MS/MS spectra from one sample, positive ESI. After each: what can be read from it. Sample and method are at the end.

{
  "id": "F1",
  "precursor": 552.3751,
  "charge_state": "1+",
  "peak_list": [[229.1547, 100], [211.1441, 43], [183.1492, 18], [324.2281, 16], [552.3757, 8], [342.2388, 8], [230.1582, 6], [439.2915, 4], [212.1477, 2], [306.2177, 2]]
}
Ion C28H50N5O6+, likely [M+H]+ of C28H49N5O6; structure open. tR 229 s.
Possible structures for C28H49N5O6 [M+H]+ (probability): CC(C)CC(N)C(=O)N1CCCC1C(=O)NC(CC(C)C)C(=O)N1CCCC1C(=O)NC(CC(C)C)C(=O)O 0.33; CCC(C)C(N)C(=O)N1CCCC1C(=O)NC(C(=O)N1CCCC1C(=O)NC(C(=O)O)C(C)CC)C(C)CC (in silico) 0.10; something else 0.57
Peak assignments: 183.1492 C10H19N2O+; 211.1441 C11H19N2O2+; 229.1547 C11H21N2O3+; 324.2281 C17H30N3O3+; 342.2388 C17H32N3O4+; 552.3757 C28H50N5O6+ (precursor)

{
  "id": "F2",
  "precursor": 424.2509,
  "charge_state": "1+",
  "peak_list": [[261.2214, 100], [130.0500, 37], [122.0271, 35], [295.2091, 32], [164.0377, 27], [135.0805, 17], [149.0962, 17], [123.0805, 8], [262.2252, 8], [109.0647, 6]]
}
Ion C23H38NO4S+, likely [M+H]+ of C23H37NO4S; structure open. tR 432 s.
Peak assignments: 109.0647 C7H9O+; 122.0271 C3H8NO2S+; 123.0805 C8H11O+; 130.0500 C5H8NO3+; 135.0805 C9H11O+; 149.0962 C10H13O+; 164.0377 C5H10NO3S+; 261.2214 C18H29O+; 295.2091 C18H31OS+

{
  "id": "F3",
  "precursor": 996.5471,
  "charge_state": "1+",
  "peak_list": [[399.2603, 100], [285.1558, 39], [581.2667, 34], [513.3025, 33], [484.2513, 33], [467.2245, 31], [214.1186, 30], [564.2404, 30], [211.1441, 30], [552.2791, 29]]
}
No confident match or formula. tR 205 s.

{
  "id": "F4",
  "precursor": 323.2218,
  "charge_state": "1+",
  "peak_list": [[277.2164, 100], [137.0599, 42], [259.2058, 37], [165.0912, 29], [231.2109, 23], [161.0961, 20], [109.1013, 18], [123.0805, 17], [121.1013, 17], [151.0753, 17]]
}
Ion C19H31O4+, likely [M+H]+ of C19H30O4; structure open. tR 426 s.
Peak assignments: 109.1013 C8H13+; 121.1013 C9H13+; 123.0805 C8H11O+; 137.0599 C8H9O2+; 151.0753 C9H11O2+; 161.0961 C11H13O+; 165.0912 C10H13O2+; 231.2109 C17H27+ (loss of C2H4O4); 259.2058 C18H27O+ (loss of CH2O2 + H2O); 277.2164 C18H29O2+ (loss of CH2O2)

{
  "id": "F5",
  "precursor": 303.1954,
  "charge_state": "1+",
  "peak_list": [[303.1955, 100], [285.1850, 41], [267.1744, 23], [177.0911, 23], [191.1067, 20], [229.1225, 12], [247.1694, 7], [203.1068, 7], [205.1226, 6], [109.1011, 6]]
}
The ion is C19H27O3+. tR 428 s.
Peak assignments: 109.1011 C8H13+; 177.0911 C11H13O2+; 191.1067 C12H15O2+; 203.1068 C13H15O2+; 205.1226 C13H17O2+ (loss of C6H10O); 229.1225 C15H17O2+ (loss of C4H10O); 247.1694 C16H23O2+ (loss of C3H4O); 267.1744 C19H23O+ (loss of 2 H2O); 285.1850 C19H25O2+ (loss of H2O); 303.1955 C19H27O3+ (precursor)

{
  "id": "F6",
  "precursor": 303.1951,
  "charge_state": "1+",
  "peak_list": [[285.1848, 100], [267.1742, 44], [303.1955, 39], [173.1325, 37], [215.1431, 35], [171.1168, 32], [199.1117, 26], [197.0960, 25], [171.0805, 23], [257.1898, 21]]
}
The ion is C19H27O3+. tR 301 s.
Peak assignments: 171.0805 C12H11O+; 171.1168 C13H15+; 173.1325 C13H17+; 199.1117 C14H15O+; 215.1431 C15H19O+ (loss of C4H8O2); 257.1898 C18H25O+ (loss of CH2O2); 267.1742 C19H23O+ (loss of 2 H2O); 285.1848 C19H25O2+ (loss of H2O); 303.1955 C19H27O3+ (precursor)

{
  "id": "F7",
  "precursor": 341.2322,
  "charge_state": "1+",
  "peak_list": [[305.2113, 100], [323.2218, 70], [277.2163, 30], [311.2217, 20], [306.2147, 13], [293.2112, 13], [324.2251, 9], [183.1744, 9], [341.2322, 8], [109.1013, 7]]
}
The ion is C19H33O5+. tR 432 s.
Peak assignments: 109.1013 C8H13+; 183.1744 C12H23O+; 277.2163 C18H29O2+ (loss of CH2O2 + H2O); 293.2112 C18H29O3+ (loss of CH4O2); 305.2113 C19H29O3+ (loss of 2 H2O); 311.2217 C18H31O4+ (loss of CH2O); 323.2218 C19H31O4+ (loss of H2O); 341.2322 C19H33O5+ (precursor)

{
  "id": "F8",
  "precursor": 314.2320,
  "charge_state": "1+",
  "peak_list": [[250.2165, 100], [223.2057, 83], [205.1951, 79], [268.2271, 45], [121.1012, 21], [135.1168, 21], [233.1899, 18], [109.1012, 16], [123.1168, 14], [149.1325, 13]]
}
The ion is C17H32NO4+. tR 341 s.
Peak assignments: 109.1012 C8H13+; 121.1012 C9H13+; 123.1168 C9H15+; 135.1168 C10H15+; 149.1325 C11H17+; 205.1951 C15H25+; 223.2057 C15H27O+ (loss of C2H5NO3); 233.1899 C16H25O+ (loss of CH7NO3); 250.2165 C16H28NO+ (loss of CH2O2 + H2O); 268.2271 C16H30NO2+ (loss of CH2O2)

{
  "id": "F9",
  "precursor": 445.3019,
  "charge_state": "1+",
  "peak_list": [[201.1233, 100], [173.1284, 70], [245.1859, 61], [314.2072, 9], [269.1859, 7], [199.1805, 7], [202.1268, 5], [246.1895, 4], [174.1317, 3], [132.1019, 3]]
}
Ion C21H41N4O6+, likely [M+H]+ of C21H40N4O6; structure open. tR 199 s.
Peak assignments: 173.1284 C8H17N2O2+; 199.1805 C11H23N2O+; 201.1233 C9H17N2O3+; 245.1859 C12H25N2O3+; 269.1859 C14H25N2O3+; 314.2072 C15H28N3O4+

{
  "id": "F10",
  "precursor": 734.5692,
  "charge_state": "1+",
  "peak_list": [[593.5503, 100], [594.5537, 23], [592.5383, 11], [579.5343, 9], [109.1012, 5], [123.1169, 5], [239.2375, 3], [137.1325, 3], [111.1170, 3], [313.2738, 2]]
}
PE 35:0, C40H80NO8P, [M+H]+; phosphatidylethanolamine by its class-specific fragments. Only the total of carbons and double bonds is known. tR 483 s.
Peak assignments: 109.1012 C8H13+; 123.1169 C9H15+; 579.5343 C37H71O4+; 593.5503 C38H73O4+

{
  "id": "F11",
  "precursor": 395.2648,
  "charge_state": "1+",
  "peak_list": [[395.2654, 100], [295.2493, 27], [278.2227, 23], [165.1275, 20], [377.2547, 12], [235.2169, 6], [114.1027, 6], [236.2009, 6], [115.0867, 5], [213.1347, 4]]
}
Ion C20H35N4O4+, likely [M+H]+ of C20H34N4O4; structure open. tR 302 s.
Peak assignments: 114.1027 C5H12N3+; 115.0867 C5H11N2O+; 165.1275 C11H17O+; 213.1347 C9H17N4O2+; 235.2169 C15H27N2+; 236.2009 C15H26NO+; 278.2227 C16H28N3O+; 295.2493 C16H31N4O+; 377.2547 C20H33N4O3+ (loss of H2O); 395.2654 C20H35N4O4+ (precursor)

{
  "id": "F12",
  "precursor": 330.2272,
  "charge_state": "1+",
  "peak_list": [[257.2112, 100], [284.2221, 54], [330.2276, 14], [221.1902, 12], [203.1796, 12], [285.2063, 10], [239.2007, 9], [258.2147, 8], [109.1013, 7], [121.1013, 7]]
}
Ion C17H32NO5+, likely [M+H]+ of C17H31NO5; structure open. tR 345 s.
Peak assignments: 109.1013 C8H13+; 121.1013 C9H13+; 203.1796 C15H23+; 221.1902 C15H25O+; 239.2007 C15H27O2+ (loss of C2H5NO3); 257.2112 C15H29O3+ (loss of C2H3NO2); 284.2221 C16H30NO3+ (loss of CH2O2); 285.2063 C16H29O4+ (loss of CH3NO); 330.2276 C17H32NO5+ (precursor)

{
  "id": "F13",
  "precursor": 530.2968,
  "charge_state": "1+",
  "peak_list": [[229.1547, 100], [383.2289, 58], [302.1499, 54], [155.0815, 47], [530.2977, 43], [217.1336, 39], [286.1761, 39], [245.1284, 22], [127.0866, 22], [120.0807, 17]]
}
Ion C27H40N5O6+, likely [M+H]+ of C27H39N5O6; structure open. Class: Polypeptides. tR 201 s.
Possible structures for C27H39N5O6 [M+H]+ (probability): CCC(C)C(NC(=O)C1CCCN1C(=O)CNC(=O)C1CCCN1C(=O)C(N)Cc1ccccc1)C(=O)O 0.30; CC(C)CC(NC(=O)C1CCCN1C(=O)CNC(=O)C1CCCN1C(=O)C(N)Cc1ccccc1)C(=O)O (in silico) 0.07; something else 0.63
Peak assignments: 120.0807 C8H10N+; 127.0866 C6H11N2O+; 155.0815 C7H11N2O2+; 217.1336 C13H17N2O+; 229.1547 C11H21N2O3+; 245.1284 C14H17N2O2+; 286.1761 C13H24N3O4+; 302.1499 C16H20N3O3+; 383.2289 C18H31N4O5+; 530.2977 C27H40N5O6+ (precursor)

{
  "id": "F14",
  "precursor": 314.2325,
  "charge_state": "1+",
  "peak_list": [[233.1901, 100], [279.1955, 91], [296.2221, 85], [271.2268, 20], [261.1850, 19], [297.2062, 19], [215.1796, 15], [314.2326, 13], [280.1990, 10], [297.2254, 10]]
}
The ion is C17H32NO4+. tR 369 s.
Peak assignments: 215.1796 C16H23+ (loss of CH9NO4); 233.1901 C16H25O+ (loss of CH7NO3); 261.1850 C17H25O2+ (loss of 2 H2O + NH3); 271.2268 C16H31O3+ (loss of HNCO); 279.1955 C17H27O3+ (loss of H2O + NH3); 296.2221 C17H30NO3+ (loss of H2O); 297.2062 C17H29O4+ (loss of NH3); 314.2326 C17H32NO4+ (precursor)

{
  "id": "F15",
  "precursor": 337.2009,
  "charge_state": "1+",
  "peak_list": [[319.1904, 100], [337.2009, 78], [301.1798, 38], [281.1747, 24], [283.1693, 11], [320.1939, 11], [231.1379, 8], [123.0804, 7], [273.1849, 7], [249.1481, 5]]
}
The ion is C19H29O5+. tR 443 s.
Peak assignments: 123.0804 C8H11O+; 231.1379 C15H19O2+; 249.1481 C15H21O3+ (loss of C4H8O2); 273.1849 C18H25O2+ (loss of CH2O2 + H2O); 281.1747 C16H25O4+ (loss of C3H4O); 283.1693 C19H23O2+ (loss of 3 H2O); 301.1798 C19H25O3+ (loss of 2 H2O); 319.1904 C19H27O4+ (loss of H2O); 337.2009 C19H29O5+ (precursor)

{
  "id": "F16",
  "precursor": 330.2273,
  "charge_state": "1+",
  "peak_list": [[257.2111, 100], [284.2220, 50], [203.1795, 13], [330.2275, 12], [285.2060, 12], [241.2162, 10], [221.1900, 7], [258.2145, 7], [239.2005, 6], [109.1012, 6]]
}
The ion is C17H32NO5+. tR 356 s.
Peak assignments: 109.1012 C8H13+; 203.1795 C15H23+; 221.1900 C15H25O+; 239.2005 C15H27O2+ (loss of C2H5NO3); 241.2162 C15H29O2+ (loss of C2H3NO3); 257.2111 C15H29O3+ (loss of C2H3NO2); 284.2220 C16H30NO3+ (loss of CH2O2); 285.2060 C16H29O4+ (loss of CH3NO); 330.2275 C17H32NO5+ (precursor)

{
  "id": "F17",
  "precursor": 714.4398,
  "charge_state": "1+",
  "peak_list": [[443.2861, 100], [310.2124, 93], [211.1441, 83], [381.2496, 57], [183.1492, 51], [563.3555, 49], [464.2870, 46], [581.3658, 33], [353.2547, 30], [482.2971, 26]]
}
Unassigned. tR 212 s.

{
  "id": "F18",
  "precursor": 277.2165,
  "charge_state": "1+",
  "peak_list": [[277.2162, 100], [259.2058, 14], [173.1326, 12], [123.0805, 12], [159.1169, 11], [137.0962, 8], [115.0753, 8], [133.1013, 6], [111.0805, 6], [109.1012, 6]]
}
The ion is C18H29O2+. tR 444 s.
Peak assignments: 109.1012 C8H13+; 111.0805 C7H11O+; 115.0753 C6H11O2+; 123.0805 C8H11O+; 133.1013 C10H13+; 137.0962 C9H13O+; 159.1169 C12H15+; 173.1326 C13H17+; 259.2058 C18H27O+ (loss of H2O); 277.2162 C18H29O2+ (precursor)

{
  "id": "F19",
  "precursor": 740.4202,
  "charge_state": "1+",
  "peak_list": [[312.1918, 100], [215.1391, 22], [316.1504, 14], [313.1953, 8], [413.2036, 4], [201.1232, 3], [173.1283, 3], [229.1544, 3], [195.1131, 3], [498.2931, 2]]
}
No confident match or formula. tR 207 s.

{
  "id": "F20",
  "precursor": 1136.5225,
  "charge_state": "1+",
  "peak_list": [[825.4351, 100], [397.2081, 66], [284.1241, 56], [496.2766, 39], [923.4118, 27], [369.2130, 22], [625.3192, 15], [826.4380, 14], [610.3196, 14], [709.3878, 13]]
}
Unknown. tR 198 s.

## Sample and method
Sample origin: Streptomyces sp.
Mass spectrometer: Q Exactive
Sample metadata: time: 14 days; material: culture extract; extract: methanol; method: C18 reversed phase, positive mode DDA, Q Exactive; medium: ISP-2 agar
Data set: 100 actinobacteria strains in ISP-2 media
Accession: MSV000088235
